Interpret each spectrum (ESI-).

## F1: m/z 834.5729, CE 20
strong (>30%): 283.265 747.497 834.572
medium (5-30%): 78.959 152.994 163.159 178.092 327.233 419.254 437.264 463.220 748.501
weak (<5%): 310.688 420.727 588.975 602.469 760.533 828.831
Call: Tentative composition C44H84NO11S-. Retention 435 s.
Peak assignments: 834.572 = precursor; 419.254 = C28H35O3-; 283.265 = C18H35O2-; 178.092 = C7H16NO2S-

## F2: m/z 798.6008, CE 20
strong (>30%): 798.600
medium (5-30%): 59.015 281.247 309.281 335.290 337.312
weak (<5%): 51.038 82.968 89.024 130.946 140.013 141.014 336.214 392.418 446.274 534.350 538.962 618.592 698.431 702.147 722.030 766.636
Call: Lipid: PE 40:2 (C45H86NO8P, [M-H]-). Retention 720 s.
Peak assignments: 798.600 = precursor; 534.350 = C27H53NO7P-; 337.312 = C22H41O2-; 309.281 = C20H37O2-; 281.247 = C18H33O2-; 89.024 = C3H5O3-; 59.015 = C2H3O2-

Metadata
Source given for the study: Mesocricetus auratus
Mass spectrometer: Agilent 6545 QTOF
Preparation in this study: Right brain hemisphere snap-frozen, lipids extracted at CEMBIO; reversed-phase UHPLC (Poroshell 120 EC-C18) with Agilent 6545 QTOF-MS, positive and negative ESI, iterative MS/MS.
Run details: material: Brain; chromatography: Reversed phase; Agilent InfinityLab Poroshell 120 EC-C18 (100 x 3mm,2.7um)
Study: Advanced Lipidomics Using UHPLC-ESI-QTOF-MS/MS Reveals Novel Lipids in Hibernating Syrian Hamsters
